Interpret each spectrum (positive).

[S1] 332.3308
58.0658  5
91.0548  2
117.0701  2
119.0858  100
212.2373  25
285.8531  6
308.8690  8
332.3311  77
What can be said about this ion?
Ion formula C23H42N+; adduct and structure open. Likely class: Benzene and substituted derivatives. Observed at 11.9 min.
Annotated peaks: 332.3311 = C23H42N+ (precursor); 212.2373 = C14H30N+ loss of C9H12; 119.0858 = C9H11+; 58.0658 = C3H8N+

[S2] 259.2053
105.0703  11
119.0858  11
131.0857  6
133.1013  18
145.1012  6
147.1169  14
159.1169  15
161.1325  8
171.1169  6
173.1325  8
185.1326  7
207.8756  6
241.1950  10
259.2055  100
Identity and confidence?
Ion formula C18H27O+; adduct and structure open. Observed at 12.1 min.
Annotated peaks: 259.2055 = C18H27O+ (precursor); 241.1950 = C18H25+ loss of H2O; 185.1326 = C14H17+ loss of C4H10O; 173.1325 = C13H17+ loss of C5H10O; 171.1169 = C13H15+ loss of C5H12O; 161.1325 = C12H17+ loss of C6H10O; 159.1169 = C12H15+ loss of C6H12O; 147.1169 = C11H15+ loss of C7H12O; 145.1012 = C11H13+ loss of C7H14O; 133.1013 = C10H13+ loss of C8H14O; 131.0857 = C10H11+ loss of C8H16O; 119.0858 = C9H11+ loss of C9H16O; 105.0703 = C8H9+ loss of C10H18O

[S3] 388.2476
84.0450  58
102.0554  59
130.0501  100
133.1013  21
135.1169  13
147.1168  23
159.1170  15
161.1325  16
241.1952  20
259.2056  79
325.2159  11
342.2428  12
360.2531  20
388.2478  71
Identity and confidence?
Ion formula C23H34NO4+; adduct and structure open. Likely class: Carboxylic acids and derivatives. Observed at 12.1 min.
Annotated peaks: 388.2478 = C23H34NO4+ (precursor); 360.2531 = C22H34NO3+ loss of CO; 342.2428 = C22H32NO2+ loss of CH2O2; 259.2056 = C18H27O+ loss of C5H7NO3; 241.1952 = C18H25+ loss of C5H9NO4; 161.1325 = C12H17+; 159.1170 = C12H15+; 147.1168 = C11H15+; 135.1169 = C10H15+; 133.1013 = C10H13+; 130.0501 = C5H8NO3+; 102.0554 = C4H8NO2+; 84.0450 = C4H6NO+

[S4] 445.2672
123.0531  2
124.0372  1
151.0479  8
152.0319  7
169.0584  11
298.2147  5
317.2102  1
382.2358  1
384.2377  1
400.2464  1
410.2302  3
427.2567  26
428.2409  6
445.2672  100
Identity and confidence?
Likely formula C23H38N2O5 ([M+Na]+, ion C23H38N2NaO5+). Likely class: Carboxylic acids and derivatives. Observed at 12.1 min.
Annotated peaks: 445.2672 = C23H38N2NaO5+ (precursor); 428.2409 = C23H35NNaO5+ loss of NH3; 427.2567 = C23H36N2NaO4+ loss of H2O; 400.2464 = C22H35NNaO4+ loss of CH3NO; 317.2102 = C18H30NaO3+ loss of C5H8N2O2; 298.2147 = C18H29NNaO+ loss of C5H9NO4; 169.0584 = C5H10N2NaO3+; 152.0319 = C5H7NNaO3+; 151.0479 = C5H8N2NaO2+; 123.0531 = C4H8N2NaO+

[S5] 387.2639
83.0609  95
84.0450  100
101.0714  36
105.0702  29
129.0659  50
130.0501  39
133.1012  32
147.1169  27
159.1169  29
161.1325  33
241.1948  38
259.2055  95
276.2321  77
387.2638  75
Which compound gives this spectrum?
Tentative composition C23H35N2O3+. Observed at 12.1 min.
Annotated peaks: 387.2638 = C23H35N2O3+ (precursor); 276.2321 = C18H30NO+ loss of C5H5NO2; 259.2055 = C18H27O+ loss of C5H8N2O2; 161.1325 = C12H17+; 159.1169 = C12H15+; 147.1169 = C11H15+; 133.1012 = C10H13+; 130.0501 = C5H8NO3+; 129.0659 = C5H9N2O2+; 105.0702 = C8H9+; 101.0714 = C4H9N2O+; 84.0450 = C4H6NO+; 83.0609 = C4H7N2+

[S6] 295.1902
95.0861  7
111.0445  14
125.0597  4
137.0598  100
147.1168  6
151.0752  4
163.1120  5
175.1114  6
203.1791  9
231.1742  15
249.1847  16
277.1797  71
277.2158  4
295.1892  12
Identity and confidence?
Likely formula C17H26O4 ([M+H]+, ion C17H27O4+). Observed at 12.1 min.
Annotated peaks: 295.1892 = C17H27O4+ (precursor); 277.1797 = C17H25O3+ loss of H2O; 231.1742 = C16H23O+ loss of CH2O2 + H2O; 175.1114 = C12H15O+ loss of C5H12O3; 163.1120 = C11H15O+ loss of C6H12O3; 151.0752 = C9H11O2+ loss of C8H16O2; 147.1168 = C11H15+ loss of C6H12O4; 137.0598 = C8H9O2+ loss of C9H18O2; 125.0597 = C7H9O2+ loss of C10H18O2; 111.0445 = C6H7O2+ loss of C11H20O2; 95.0861 = C7H11+

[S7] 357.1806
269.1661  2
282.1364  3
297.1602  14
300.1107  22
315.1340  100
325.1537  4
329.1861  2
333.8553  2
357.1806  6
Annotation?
Formula C20H24N2O4 ([M+H]+), rings plus double bonds: 10. No structure assigned. Observed at 12.2 min.
Annotated peaks: 357.1806 = C20H25N2O4+ (precursor); 315.1340 = C17H19N2O4+ loss of C3H6; 300.1107 = C16H16N2O4+•; 297.1602 = C18H21N2O2+ loss of C2H4O2

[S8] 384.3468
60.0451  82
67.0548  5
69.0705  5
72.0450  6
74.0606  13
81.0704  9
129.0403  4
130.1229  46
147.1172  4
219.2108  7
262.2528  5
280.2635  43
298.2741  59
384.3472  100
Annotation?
Ion formula C23H46NO3+; adduct and structure open. Observed at 12.2 min.
Annotated peaks: 384.3472 = C23H46NO3+ (precursor); 298.2741 = C18H36NO2+ loss of C5H10O; 280.2635 = C18H34NO+ loss of C5H12O2; 147.1172 = C11H15+; 130.1229 = C7H16NO+; 81.0704 = C6H9+; 74.0606 = C3H8NO+; 72.0450 = C3H6NO+; 69.0705 = C5H9+; 67.0548 = C5H7+; 60.0451 = C2H6NO+

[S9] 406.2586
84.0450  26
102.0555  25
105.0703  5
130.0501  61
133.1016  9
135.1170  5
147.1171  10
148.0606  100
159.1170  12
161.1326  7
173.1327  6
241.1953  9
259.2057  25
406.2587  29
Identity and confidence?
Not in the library, but it fragments like FA 16:3 amide of glutamic acid offset by +26.0157 = +C2H2. (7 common, 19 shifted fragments) Formula C23H35NO5, [M+H]+. Suggests C2H2 more (two carbons and a double bond). The link is tentative. Observed at 12.3 min.
Annotated peaks: 406.2587 = C23H36NO5+ (precursor); 259.2057 = C18H27O+ loss of C5H9NO4; 241.1953 = C18H25+ loss of C5H11NO5; 173.1327 = C13H17+; 161.1326 = C12H17+; 159.1170 = C12H15+; 148.0606 = C5H10NO4+; 147.1171 = C11H15+; 135.1170 = C10H15+; 133.1016 = C10H13+; 130.0501 = C5H8NO3+; 105.0703 = C8H9+; 102.0555 = C4H8NO2+; 84.0450 = C4H6NO+

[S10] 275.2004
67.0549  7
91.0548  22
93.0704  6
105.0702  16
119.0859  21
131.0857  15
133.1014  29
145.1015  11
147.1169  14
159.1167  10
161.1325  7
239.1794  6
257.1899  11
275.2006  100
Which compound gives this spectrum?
Ion formula C18H27O2+; adduct and structure open. Likely class: Fatty Acyls. Observed at 12.3 min.
Annotated peaks: 275.2006 = C18H27O2+ (precursor); 257.1899 = C18H25O+ loss of H2O; 239.1794 = C18H23+ loss of 2 H2O; 161.1325 = C12H17+ loss of C6H10O2; 159.1167 = C12H15+ loss of C6H12O2; 147.1169 = C11H15+ loss of C7H12O2; 145.1015 = C11H13+ loss of C7H14O2; 133.1014 = C10H13+ loss of C8H14O2; 131.0857 = C10H11+ loss of C8H16O2; 119.0859 = C9H11+ loss of C9H16O2; 105.0702 = C8H9+ loss of C10H18O2; 93.0704 = C7H9+ loss of C11H18O2; 91.0548 = C7H7+ loss of C11H20O2; 67.0549 = C5H7+

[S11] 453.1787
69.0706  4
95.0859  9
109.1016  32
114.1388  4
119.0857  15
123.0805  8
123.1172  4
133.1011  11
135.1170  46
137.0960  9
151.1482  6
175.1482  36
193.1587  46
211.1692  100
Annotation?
Likely formula C19H32O10S ([M+H]+, ion C19H33O10S+). Likely class: Fatty Acyls. Observed at 12.3 min.
Annotated peaks: 211.1692 = C13H23O2+; 193.1587 = C13H21O+; 175.1482 = C13H19+; 151.1482 = C11H19+; 137.0960 = C9H13O+; 135.1170 = C10H15+; 133.1011 = C10H13+; 123.1172 = C9H15+; 123.0805 = C8H11O+; 119.0857 = C9H11+; 109.1016 = C8H13+; 95.0859 = C7H11+; 69.0706 = C5H9+
Possible structures for C19H32O10S [M+H]+ (probability): CC1=CC(=O)CC(C)(C)C1CCC(C)OC1OC(COS(=O)(=O)O)C(O)C(O)C1O 0.11; CC1=CC(=O)CC(C)(C)C1CCC(C)OC1OC(CO)C(O)C(OS(=O)(=O)O)C1O (in silico) 0.07; something else 0.82

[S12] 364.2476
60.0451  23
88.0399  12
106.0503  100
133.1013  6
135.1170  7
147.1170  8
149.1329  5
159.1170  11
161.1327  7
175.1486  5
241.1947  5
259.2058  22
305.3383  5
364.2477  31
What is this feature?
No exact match. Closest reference: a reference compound, CCCCCCCCCCCC(=O)NC(CO)C(=O)O ([M+H]+ 288.2169), shifted by +76.0313 (+C6H4). (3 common, 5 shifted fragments) Likely C21H33NO4, observed as [M+H]+. The scaffold is a hypothesis. Observed at 12.3 min.
Annotated peaks: 364.2477 = C21H34NO4+ (precursor); 259.2058 = C18H27O+ loss of C3H7NO3; 161.1327 = C12H17+; 159.1170 = C12H15+; 147.1170 = C11H15+; 135.1170 = C10H15+; 133.1013 = C10H13+; 106.0503 = C3H8NO3+; 88.0399 = C3H6NO2+; 60.0451 = C2H6NO+

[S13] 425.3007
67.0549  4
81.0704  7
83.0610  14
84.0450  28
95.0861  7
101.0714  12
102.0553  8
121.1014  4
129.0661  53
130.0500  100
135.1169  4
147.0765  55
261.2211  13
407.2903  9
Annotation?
Likely formula C23H40N2O5 ([M+H]+, ion C23H41N2O5+). Likely class: Carboxylic acids and derivatives. Observed at 12.4 min.
Annotated peaks: 407.2903 = C23H39N2O4+ loss of H2O; 261.2211 = C18H29O+ loss of C5H12N2O4; 147.0765 = C5H11N2O3+; 135.1169 = C10H15+; 130.0500 = C5H8NO3+; 129.0661 = C5H9N2O2+; 121.1014 = C9H13+; 102.0553 = C4H8NO2+; 101.0714 = C4H9N2O+; 95.0861 = C7H11+; 84.0450 = C4H6NO+; 83.0610 = C4H7N2+; 81.0704 = C6H9+

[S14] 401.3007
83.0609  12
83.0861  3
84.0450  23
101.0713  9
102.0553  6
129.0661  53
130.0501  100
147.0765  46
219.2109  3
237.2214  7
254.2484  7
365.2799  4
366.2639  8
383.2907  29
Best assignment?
Likely formula C21H40N2O5 ([M+H]+, ion C21H41N2O5+). Likely class: Carboxylic acids and derivatives. Observed at 12.4 min.
Annotated peaks: 383.2907 = C21H39N2O4+ loss of H2O; 366.2639 = C21H36NO4+ loss of H2O + NH3; 365.2799 = C21H37N2O3+ loss of 2 H2O; 254.2484 = C16H32NO+ loss of C5H9NO4; 237.2214 = C16H29O+ loss of C5H12N2O4; 147.0765 = C5H11N2O3+; 130.0501 = C5H8NO3+; 129.0661 = C5H9N2O2+; 102.0553 = C4H8NO2+; 101.0713 = C4H9N2O+; 84.0450 = C4H6NO+; 83.0609 = C4H7N2+
Possible structures for C21H40N2O5 [M+H]+ (probability): CCCCCCCCC(O)CCCCCCC(=O)NC(CCC(N)=O)C(=O)O (in silico) 0.09; 3-hydroxyhexadecanoyl glutamine, CCCCCCCCCCCCCC(O)CC(=O)NC(CCC(N)=O)C(=O)O (in silico) 0.07; NC(=O)CCC(NC(=O)CCCCCCCCCCCCCCCO)C(=O)O (in silico) 0.05; something else 0.79

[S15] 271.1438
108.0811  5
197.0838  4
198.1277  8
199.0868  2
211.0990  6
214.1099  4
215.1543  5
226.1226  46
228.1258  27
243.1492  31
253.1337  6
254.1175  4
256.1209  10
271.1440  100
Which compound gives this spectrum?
Likely formula C16H18N2O2 ([M+H]+, ion C16H19N2O2+). Observed at 12.7 min.
Annotated peaks: 271.1440 = C16H19N2O2+ (precursor); 256.1209 = C15H16N2O2+•; 254.1175 = C16H16NO2+ loss of NH3; 253.1337 = C16H17N2O+ loss of H2O; 243.1492 = C15H19N2O+ loss of CO; 228.1258 = C14H16N2O+•; 226.1226 = C15H16NO+ loss of CH3NO; 215.1543 = C14H19N2+ loss of C2O2; 211.0990 = C14H13NO+•; 199.0868 = C12H11N2O+ loss of C4H8O; 198.1277 = C14H16N+ loss of C2H3NO2; 108.0811 = C7H10N+ loss of C9H9NO2

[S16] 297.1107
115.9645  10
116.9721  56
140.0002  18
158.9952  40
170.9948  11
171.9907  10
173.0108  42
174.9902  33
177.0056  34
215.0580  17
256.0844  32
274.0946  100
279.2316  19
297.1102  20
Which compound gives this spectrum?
Unknown. Observed at 12.9 min.

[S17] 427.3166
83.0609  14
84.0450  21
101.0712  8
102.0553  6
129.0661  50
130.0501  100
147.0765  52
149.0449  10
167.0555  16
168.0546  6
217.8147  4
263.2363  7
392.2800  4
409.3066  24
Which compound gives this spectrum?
Likely formula C23H42N2O5 ([M+H]+, ion C23H43N2O5+). Likely class: Carboxylic acids and derivatives. Observed at 13.0 min.
Annotated peaks: 409.3066 = C23H41N2O4+ loss of H2O; 392.2800 = C23H38NO4+ loss of H2O + NH3; 149.0449 = C5H9O5+; 147.0765 = C5H11N2O3+; 130.0501 = C5H8NO3+; 129.0661 = C5H9N2O2+; 102.0553 = C4H8NO2+; 101.0712 = C4H9N2O+; 84.0450 = C4H6NO+; 83.0609 = C4H7N2+

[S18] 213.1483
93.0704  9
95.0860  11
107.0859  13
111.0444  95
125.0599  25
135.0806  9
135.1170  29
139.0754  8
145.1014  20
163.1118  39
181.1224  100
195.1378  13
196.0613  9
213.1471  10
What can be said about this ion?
Likely formula C12H20O3 ([M+H]+, ion C12H21O3+). Observed at 13.3 min.
Annotated peaks: 213.1471 = C12H21O3+ (precursor); 195.1378 = C12H19O2+ loss of H2O; 181.1224 = C11H17O2+ loss of CH4O; 163.1118 = C11H15O+ loss of CH6O2; 145.1014 = C11H13+ loss of CH8O3; 139.0754 = C8H11O2+ loss of C4H10O; 135.1170 = C10H15+ loss of C2H6O3; 135.0806 = C9H11O+ loss of C3H10O2; 125.0599 = C7H9O2+ loss of C5H12O; 111.0444 = C6H7O2+ loss of C6H14O; 107.0859 = C8H11+ loss of C4H10O3; 95.0860 = C7H11+ loss of C5H10O3; 93.0704 = C7H9+ loss of C5H12O3

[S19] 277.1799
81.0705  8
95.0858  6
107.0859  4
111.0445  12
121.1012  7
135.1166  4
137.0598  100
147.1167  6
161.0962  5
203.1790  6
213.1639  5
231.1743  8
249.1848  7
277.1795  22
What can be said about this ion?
Ion formula C17H25O3+; adduct and structure open. Observed at 13.4 min.
Annotated peaks: 277.1795 = C17H25O3+ (precursor); 249.1848 = C16H25O2+ loss of CO; 231.1743 = C16H23O+ loss of CH2O2; 213.1639 = C16H21+ loss of CH2O2 + H2O; 161.0962 = C11H13O+ loss of C6H12O2; 147.1167 = C11H15+ loss of C6H10O3; 137.0598 = C8H9O2+ loss of C9H16O; 135.1166 = C10H15+ loss of C7H10O3; 121.1012 = C9H13+ loss of C8H12O3; 111.0445 = C6H7O2+ loss of C11H18O; 95.0858 = C7H11+ loss of C10H14O3; 81.0705 = C6H9+ loss of C11H16O3

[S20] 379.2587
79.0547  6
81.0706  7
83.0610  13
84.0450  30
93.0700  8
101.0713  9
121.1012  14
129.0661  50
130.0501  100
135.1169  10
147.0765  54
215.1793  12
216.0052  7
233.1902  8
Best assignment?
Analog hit: FA 16:1 amide of glutamine | [M+H]+ | delta -4.0313 | -H4. 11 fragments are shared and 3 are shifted. That gives C21H34N2O4 ([M+H]+). Most simply four fewer hydrogens (two more double bonds or rings), position undetermined. The scaffold is a hypothesis. Observed at 13.5 min.
Annotated peaks: 233.1902 = C16H25O+ loss of C5H10N2O3; 215.1793 = C16H23+ loss of C5H12N2O4; 147.0765 = C5H11N2O3+; 135.1169 = C10H15+; 130.0501 = C5H8NO3+; 129.0661 = C5H9N2O2+; 121.1012 = C9H13+; 101.0713 = C4H9N2O+; 93.0700 = C7H9+; 84.0450 = C4H6NO+; 83.0610 = C4H7N2+; 81.0706 = C6H9+; 79.0547 = C6H7+

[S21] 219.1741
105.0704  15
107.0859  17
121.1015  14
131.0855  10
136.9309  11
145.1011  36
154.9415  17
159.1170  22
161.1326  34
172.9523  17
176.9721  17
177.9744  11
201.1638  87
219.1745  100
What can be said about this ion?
Ion formula C15H23O+; adduct and structure open. Observed at 13.5 min.
Annotated peaks: 219.1745 = C15H23O+ (precursor); 201.1638 = C15H21+ loss of H2O; 161.1326 = C12H17+ loss of C3H6O; 159.1170 = C12H15+ loss of C3H8O; 145.1011 = C11H13+ loss of C4H10O; 131.0855 = C10H11+ loss of C5H12O; 121.1015 = C9H13+ loss of C6H10O; 107.0859 = C8H11+ loss of C7H12O; 105.0704 = C8H9+ loss of C7H14O

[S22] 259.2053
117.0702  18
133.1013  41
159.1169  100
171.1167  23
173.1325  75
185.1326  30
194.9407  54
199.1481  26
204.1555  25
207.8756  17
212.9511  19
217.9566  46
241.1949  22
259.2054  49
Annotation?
Ion formula C18H27O+; adduct and structure open. Likely class: Prenol lipids. Observed at 13.5 min.
Annotated peaks: 259.2054 = C18H27O+ (precursor); 241.1949 = C18H25+ loss of H2O; 199.1481 = C15H19+ loss of C3H8O; 185.1326 = C14H17+ loss of C4H10O; 173.1325 = C13H17+ loss of C5H10O; 171.1167 = C13H15+ loss of C5H12O; 159.1169 = C12H15+ loss of C6H12O; 133.1013 = C10H13+ loss of C8H14O; 117.0702 = C9H9+ loss of C9H18O
Possible structures for C18H26O [M+H]+ (probability): CC(C)c1ccc2c(c1)CCC1C(O)CCCC21C 0.20; Cc1ccc2c(c1)CCC1C(C)(CO)CCCC21C 0.05; something else 0.75

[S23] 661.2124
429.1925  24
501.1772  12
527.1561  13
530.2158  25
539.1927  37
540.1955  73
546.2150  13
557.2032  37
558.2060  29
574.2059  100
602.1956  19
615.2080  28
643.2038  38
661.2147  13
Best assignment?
Formula only (level 4): C35H26F2N8O4, [M+H]+. Observed at 13.8 min.
Annotated peaks: 661.2147 = C35H27F2N8O4+ (precursor); 643.2038 = C35H25F2N8O3+ loss of H2O; 615.2080 = C34H25F2N8O2+ loss of CH2O2; 602.1956 = C33H25FN7O4+ loss of C2H2FN; 574.2059 = C34H26F2N5O2+ loss of CHN3O2; 546.2150 = C30H26N8O3+•; 530.2158 = C33H26F2N5+ loss of C2HN3O4

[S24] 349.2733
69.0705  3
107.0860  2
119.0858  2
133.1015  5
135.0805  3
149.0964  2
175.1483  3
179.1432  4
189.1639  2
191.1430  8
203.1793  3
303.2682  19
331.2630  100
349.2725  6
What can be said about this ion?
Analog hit: Prostaglandin A1 | CCCCCC(O)C=CC1C=CC(=O)C1CCCCCCC(=O)O | [M+H-H2O]+ | delta +30.0470 | +C2H6. (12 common, 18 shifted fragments) That gives C22H37O3+. Treat the relationship as a lead only. Observed at 13.9 min.
Annotated peaks: 349.2725 = C22H37O3+ (precursor); 331.2630 = C22H35O2+ loss of H2O; 303.2682 = C21H35O+ loss of CH2O2; 203.1793 = C15H23+ loss of C7H14O3; 191.1430 = C13H19O+ loss of C9H18O2; 189.1639 = C14H21+ loss of C8H16O3; 175.1483 = C13H19+ loss of C9H18O3; 135.0805 = C9H11O+; 133.1015 = C10H13+; 119.0858 = C9H11+; 107.0860 = C8H11+; 69.0705 = C5H9+

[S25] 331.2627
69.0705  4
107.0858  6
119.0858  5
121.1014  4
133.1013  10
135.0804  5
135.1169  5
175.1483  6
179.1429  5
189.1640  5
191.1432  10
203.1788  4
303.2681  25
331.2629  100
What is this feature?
Ion formula C22H35O2+; adduct and structure open. Possibly an in-source product of S24. Observed at 13.9 min.
Annotated peaks: 331.2629 = C22H35O2+ (precursor); 303.2681 = C21H35O+ loss of CO; 191.1432 = C13H19O+ loss of C9H16O; 189.1640 = C14H21+ loss of C8H14O2; 179.1429 = C12H19O+ loss of C10H16O; 175.1483 = C13H19+ loss of C9H16O2; 135.1169 = C10H15+ loss of C12H20O2; 135.0804 = C9H11O+ loss of C13H24O; 133.1013 = C10H13+ loss of C12H22O2; 121.1014 = C9H13+; 119.0858 = C9H11+; 107.0858 = C8H11+; 69.0705 = C5H9+

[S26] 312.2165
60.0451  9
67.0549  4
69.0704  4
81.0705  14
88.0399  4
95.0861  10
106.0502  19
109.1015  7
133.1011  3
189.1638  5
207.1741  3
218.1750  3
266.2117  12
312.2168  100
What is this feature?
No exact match. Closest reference: 3-hydroxylauroyl serine, CCCCCCCCCC(O)CC(=O)NC(CO)C(=O)O ([M+H-H2O]+ 286.2013), shifted by +26.0157 (+C2H2). (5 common, 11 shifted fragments) That gives C17H30NO4+. The formula is firmer than the structure. Observed at 14.0 min.
Annotated peaks: 312.2168 = C17H30NO4+ (precursor); 266.2117 = C16H28NO2+ loss of CH2O2; 207.1741 = C14H23O+ loss of C3H7NO3; 189.1638 = C14H21+ loss of C3H9NO4; 133.1011 = C10H13+ loss of C7H17NO4; 109.1015 = C8H13+; 106.0502 = C3H8NO3+; 95.0861 = C7H11+; 88.0399 = C3H6NO2+; 81.0705 = C6H9+; 69.0704 = C5H9+; 67.0549 = C5H7+; 60.0451 = C2H6NO+

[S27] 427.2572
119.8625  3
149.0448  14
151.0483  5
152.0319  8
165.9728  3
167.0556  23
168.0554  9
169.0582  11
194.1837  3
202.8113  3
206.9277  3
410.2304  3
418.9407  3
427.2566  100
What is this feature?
Ion formula C23H36N2NaO4+; adduct and structure open. Likely class: Carboxylic acids and derivatives. This ion alone may not settle the call. Observed at 14.1 min.
Annotated peaks: 427.2566 = C23H36N2NaO4+ (precursor); 410.2304 = C23H33NNaO4+ loss of NH3; 169.0582 = C5H10N2NaO3+; 168.0554 = C10H9NaO+•; 152.0319 = C5H7NNaO3+

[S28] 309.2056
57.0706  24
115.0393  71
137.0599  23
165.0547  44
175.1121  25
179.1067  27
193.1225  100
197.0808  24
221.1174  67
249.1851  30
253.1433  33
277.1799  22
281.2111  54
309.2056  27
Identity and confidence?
Ion formula C18H29O4+; adduct and structure open. Observed at 14.1 min.
Annotated peaks: 309.2056 = C18H29O4+ (precursor); 281.2111 = C17H29O3+ loss of CO; 277.1799 = C17H25O3+ loss of CH4O; 253.1433 = C14H21O4+ loss of C4H8; 249.1851 = C16H25O2+ loss of C2H4O2; 221.1174 = C13H17O3+ loss of C5H12O; 197.0808 = C10H13O4+ loss of C8H16; 193.1225 = C12H17O2+ loss of C6H12O2; 179.1067 = C11H15O2+ loss of C7H14O2; 175.1121 = C12H15O+ loss of C6H14O3; 165.0547 = C9H9O3+ loss of C9H20O; 137.0599 = C8H9O2+ loss of C10H20O2; 115.0393 = C5H7O3+ loss of C13H22O; 57.0706 = C4H9+

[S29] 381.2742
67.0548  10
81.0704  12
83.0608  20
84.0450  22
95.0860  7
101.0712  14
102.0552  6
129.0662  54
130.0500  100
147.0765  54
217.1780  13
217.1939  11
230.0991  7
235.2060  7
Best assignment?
Ion formula C21H37N2O4+; adduct and structure open. Likely class: Carboxylic acids and derivatives. Observed at 14.2 min.
Annotated peaks: 235.2060 = C16H27O+ loss of C5H10N2O3; 147.0765 = C5H11N2O3+; 130.0500 = C5H8NO3+; 129.0662 = C5H9N2O2+; 102.0552 = C4H8NO2+; 101.0712 = C4H9N2O+; 95.0860 = C7H11+; 84.0450 = C4H6NO+; 83.0608 = C4H7N2+; 81.0704 = C6H9+; 67.0548 = C5H7+

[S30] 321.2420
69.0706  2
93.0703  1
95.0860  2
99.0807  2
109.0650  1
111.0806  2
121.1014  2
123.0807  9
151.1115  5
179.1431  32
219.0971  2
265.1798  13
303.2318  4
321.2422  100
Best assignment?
Ion formula C20H33O3+; adduct and structure open. Observed at 14.3 min.
Annotated peaks: 321.2422 = C20H33O3+ (precursor); 303.2318 = C20H31O2+ loss of H2O; 265.1798 = C16H25O3+ loss of C4H8; 179.1431 = C12H19O+ loss of C8H14O2; 151.1115 = C10H15O+ loss of C10H18O2; 123.0807 = C8H11O+ loss of C12H22O2; 121.1014 = C9H13+; 111.0806 = C7H11O+; 109.0650 = C7H9O+; 99.0807 = C6H11O+; 95.0860 = C7H11+; 93.0703 = C7H9+; 69.0706 = C5H9+

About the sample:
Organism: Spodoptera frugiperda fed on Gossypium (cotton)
Mass spectrometer: Q Exactive
Preparation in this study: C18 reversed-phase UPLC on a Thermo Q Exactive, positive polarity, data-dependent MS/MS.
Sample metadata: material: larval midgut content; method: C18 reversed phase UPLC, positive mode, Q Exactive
Dataset: Massive Cotton pos gutcontent faeces
